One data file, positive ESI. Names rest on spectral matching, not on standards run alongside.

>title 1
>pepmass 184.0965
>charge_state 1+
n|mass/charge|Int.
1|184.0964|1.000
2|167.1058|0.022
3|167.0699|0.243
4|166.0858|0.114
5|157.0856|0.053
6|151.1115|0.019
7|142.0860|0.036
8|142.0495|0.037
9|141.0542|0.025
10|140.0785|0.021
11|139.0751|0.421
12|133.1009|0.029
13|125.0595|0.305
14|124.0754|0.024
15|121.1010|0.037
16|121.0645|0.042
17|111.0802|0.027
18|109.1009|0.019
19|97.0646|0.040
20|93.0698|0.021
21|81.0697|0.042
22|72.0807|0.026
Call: C9H14NO3+; most likely C9H13NO3 as [M+H]+. No structure assigned. Retention 4.5 min.
Ranked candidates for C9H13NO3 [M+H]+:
3-Aipta, CC(=O)C1=C(O)C(C(C)C)NC1=O (0.15)
something else (0.85)
Peak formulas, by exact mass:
m/z 184.0964 precursor
m/z 167.0699 C9H11O3+
m/z 166.0858 C9H12NO2+
m/z 157.0856 C8H13O3+
m/z 142.0860 C7H12NO2+
m/z 142.0495 C6H8NO3+
m/z 141.0542 C7H9O3+
m/z 139.0751 C8H11O2+
m/z 125.0595 C7H9O2+
m/z 124.0754 C7H10NO+
m/z 121.0645 C8H9O+
m/z 111.0802 C7H11O+
m/z 109.1009 C8H13+
m/z 97.0646 C6H9O+
m/z 93.0698 C7H9+
m/z 81.0697 C6H9+
m/z 72.0807 C4H10N+

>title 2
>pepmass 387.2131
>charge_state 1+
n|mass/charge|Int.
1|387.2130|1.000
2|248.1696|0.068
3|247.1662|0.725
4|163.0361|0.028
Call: C21H32NaO5+; most likely C21H32O5 as [M+Na]+. No structure assigned. Retention 4.5 min.
Ranked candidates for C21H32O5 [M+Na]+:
Talarolutin B, CC1CC(=O)C2=C(O1)OC1(C)CCC3C(C)(C)C(O)CC(O)C3(C)C1C2 (0.22)
Tricycloalternarene 6a, CC(CCC(O)C(C)(C)O)C1=CCC2(C)OC3=C(CC12)C(=O)CCC3O (0.11)
Tricycloalternarene E, CC(CO)CCCC(C)C1=CCC2(C)OC3=C(CC12O)C(=O)C(O)CC3 (0.11)
Tricycloalternarene 6b, CC(CCC(O)C(C)(C)O)C1=CCC2(C)OC3=C(CC12)C(=O)C(O)CC3 (0.08)
something else (0.48)
Peak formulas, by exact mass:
m/z 387.2130 precursor
m/z 247.1662 C14H24NaO2+

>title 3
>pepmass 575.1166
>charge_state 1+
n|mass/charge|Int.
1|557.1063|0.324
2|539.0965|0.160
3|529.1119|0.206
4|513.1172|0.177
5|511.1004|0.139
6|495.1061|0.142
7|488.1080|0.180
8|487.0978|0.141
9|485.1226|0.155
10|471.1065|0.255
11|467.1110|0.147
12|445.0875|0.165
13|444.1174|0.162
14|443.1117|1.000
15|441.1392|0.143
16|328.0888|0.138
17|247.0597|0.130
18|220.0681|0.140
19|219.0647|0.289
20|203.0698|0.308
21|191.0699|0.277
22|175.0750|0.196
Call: C30H23O12+; most likely C30H22O12 as [M+H]+. No structure assigned. Retention 4.5 min.
Ranked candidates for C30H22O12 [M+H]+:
COc1cc(O)c2c(c1)C1=C(C3=C4c5cc(OC)cc(O)c5C(=O)OC4(C)C=C(O)C3=O)C(=O)C(O)=CC1(C)OC2=O (0.07)
Cc1cc(O)c2c(c1O)C(=O)C1=C(C2=O)C(=O)C2C(O)C1C1C(O)CC(=O)C3=C(O)c4c(O)cc(C)c(O)c4C(=O)C321 (0.05)
something else (0.88)
Peak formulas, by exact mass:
m/z 557.1063 C30H21O11+
m/z 539.0965 C30H19O10+
m/z 529.1119 C29H21O10+
m/z 513.1172 C29H21O9+
m/z 511.1004 C29H19O9+
m/z 495.1061 C29H19O8+
m/z 488.1080 C27H20O9+•
m/z 485.1226 C28H21O8+
m/z 471.1065 C27H19O8+
m/z 467.1110 C28H19O7+
m/z 443.1117 C26H19O7+
m/z 247.0597 C13H11O5+
m/z 219.0647 C12H11O4+
m/z 203.0698 C12H11O3+
m/z 191.0699 C11H11O3+
m/z 175.0750 C11H11O2+

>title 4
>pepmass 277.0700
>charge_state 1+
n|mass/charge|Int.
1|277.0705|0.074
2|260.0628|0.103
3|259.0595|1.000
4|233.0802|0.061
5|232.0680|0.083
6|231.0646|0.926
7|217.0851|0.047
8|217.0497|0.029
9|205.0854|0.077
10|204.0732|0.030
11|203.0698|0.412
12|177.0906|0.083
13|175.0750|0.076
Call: C14H13O6+; most likely C14H12O6 as [M+H]+. No structure assigned. Retention 4.5 min.
Peak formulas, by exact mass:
m/z 277.0705 precursor
m/z 259.0595 C14H11O5+
m/z 233.0802 C13H13O4+
m/z 231.0646 C13H11O4+
m/z 205.0854 C12H13O3+
m/z 203.0698 C12H11O3+
m/z 177.0906 C11H13O2+
m/z 175.0750 C11H11O2+

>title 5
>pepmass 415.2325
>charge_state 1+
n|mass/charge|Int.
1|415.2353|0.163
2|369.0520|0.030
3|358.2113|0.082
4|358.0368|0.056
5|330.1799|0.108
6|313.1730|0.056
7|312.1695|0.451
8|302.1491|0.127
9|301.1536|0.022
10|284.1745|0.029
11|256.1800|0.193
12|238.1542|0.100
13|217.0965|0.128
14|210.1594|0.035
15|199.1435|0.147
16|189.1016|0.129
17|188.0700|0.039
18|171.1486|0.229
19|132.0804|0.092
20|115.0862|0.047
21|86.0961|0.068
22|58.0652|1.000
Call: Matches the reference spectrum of Tentoxin. Formula C22H30N4O4, ion [M+H]+, structure CC(C)CC1NC(=O)C(C)N(C)C(=O)CNC(=O)C(=Cc2ccccc2)N(C)C1=O. A positional isomer or stereoisomer could give the same spectrum. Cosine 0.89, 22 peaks. Retention 4.6 min.
Peak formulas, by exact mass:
m/z 415.2353 precursor
m/z 358.2113 C20H28N3O3+
m/z 330.1799 C18H24N3O3+
m/z 312.1695 C18H22N3O2+
m/z 302.1491 C16H20N3O3+
m/z 301.1536 C17H21N2O3+
m/z 284.1745 C17H22N3O+
m/z 256.1800 C16H22N3+
m/z 238.1542 C12H20N3O2+
m/z 217.0965 C12H13N2O2+
m/z 210.1594 C11H20N3O+
m/z 199.1435 C10H19N2O2+
m/z 189.1016 C11H13N2O+
m/z 188.0700 C11H10NO2+
m/z 171.1486 C9H19N2O+
m/z 132.0804 C9H10N+
m/z 115.0862 C5H11N2O+
m/z 86.0961 C5H12N+
m/z 58.0652 C3H8N+

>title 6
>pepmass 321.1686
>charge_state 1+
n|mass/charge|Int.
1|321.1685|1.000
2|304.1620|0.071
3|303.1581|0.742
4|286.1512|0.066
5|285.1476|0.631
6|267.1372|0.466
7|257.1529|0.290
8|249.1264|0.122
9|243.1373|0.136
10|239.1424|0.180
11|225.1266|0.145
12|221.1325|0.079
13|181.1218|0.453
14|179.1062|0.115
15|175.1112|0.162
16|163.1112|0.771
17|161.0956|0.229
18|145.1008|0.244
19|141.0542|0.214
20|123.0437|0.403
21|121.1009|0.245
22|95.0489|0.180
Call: C18H25O5+; most likely C18H24O5 as [M+H]+. No structure assigned. Retention 4.6 min.
Ranked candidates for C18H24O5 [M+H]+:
CC12CCC3C(CCC4(O)C(O)C(=O)C=CC34O)C1CCC2=O (0.04)
Tricycloalternarene L, CC(CCC(=O)O)C1=CCC2(C)OC3=C(CC12)C(=O)CCC3O (0.03)
Tricycloalternarene a, CC(CCC(=O)O)C1=CCC2(C)OC3=C(CC12)C(=O)C(O)CC3 (0.03)
something else (0.90)
Peak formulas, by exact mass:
m/z 321.1685 precursor
m/z 303.1581 C18H23O4+
m/z 285.1476 C18H21O3+
m/z 267.1372 C18H19O2+
m/z 257.1529 C17H21O2+
m/z 249.1264 C18H17O+
m/z 243.1373 C16H19O2+
m/z 239.1424 C17H19O+
m/z 225.1266 C16H17O+
m/z 221.1325 C17H17+
m/z 181.1218 C11H17O2+
m/z 179.1062 C11H15O2+
m/z 175.1112 C12H15O+
m/z 163.1112 C11H15O+
m/z 161.0956 C11H13O+
m/z 145.1008 C11H13+
m/z 141.0542 C7H9O3+
m/z 123.0437 C7H7O2+
m/z 121.1009 C9H13+
m/z 95.0489 C6H7O+

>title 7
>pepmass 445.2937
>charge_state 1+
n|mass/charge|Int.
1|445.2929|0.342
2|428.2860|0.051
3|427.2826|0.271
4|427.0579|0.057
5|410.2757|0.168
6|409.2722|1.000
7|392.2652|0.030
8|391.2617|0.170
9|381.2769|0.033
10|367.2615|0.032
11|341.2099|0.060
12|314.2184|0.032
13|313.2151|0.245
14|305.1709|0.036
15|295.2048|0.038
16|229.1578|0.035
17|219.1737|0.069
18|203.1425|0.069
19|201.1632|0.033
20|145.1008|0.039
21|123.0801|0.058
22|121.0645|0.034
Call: Ion formula C27H41O5+; adduct and structure open. Retention 4.6 min.
Peak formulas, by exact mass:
m/z 445.2929 precursor
m/z 427.2826 C27H39O4+
m/z 409.2722 C27H37O3+
m/z 391.2617 C27H35O2+
m/z 341.2099 C22H29O3+
m/z 313.2151 C21H29O2+
m/z 219.1737 C15H23O+
m/z 203.1425 C14H19O+
m/z 123.0801 C8H11O+

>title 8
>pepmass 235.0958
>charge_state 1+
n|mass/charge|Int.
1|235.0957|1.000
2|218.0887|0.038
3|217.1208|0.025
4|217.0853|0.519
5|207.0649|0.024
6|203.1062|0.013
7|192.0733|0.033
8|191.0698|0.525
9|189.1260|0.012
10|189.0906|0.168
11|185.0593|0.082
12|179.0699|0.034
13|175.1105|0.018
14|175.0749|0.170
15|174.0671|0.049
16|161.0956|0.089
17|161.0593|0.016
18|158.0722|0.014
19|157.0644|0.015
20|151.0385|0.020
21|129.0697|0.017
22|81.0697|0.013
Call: C13H15O4+; most likely C13H14O4 as [M+H]+. No structure assigned. Retention 4.6 min.
Peak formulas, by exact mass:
m/z 235.0957 precursor
m/z 217.0853 C13H13O3+
m/z 207.0649 C11H11O4+
m/z 191.0698 C11H11O3+
m/z 189.0906 C12H13O2+
m/z 185.0593 C12H9O2+
m/z 179.0699 C10H11O3+
m/z 175.0749 C11H11O2+
m/z 161.0956 C11H13O+

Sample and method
Organism: Alternaria
MS platform: Q Exactive
Material: fungal culture extract
Extract: ethyl acetate
Time: 3 weeks
Method: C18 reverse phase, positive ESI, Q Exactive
Dataset: Chemical and Genetic Fungal Diversity
Tags: LCMS, ALTERNARIA
Accession: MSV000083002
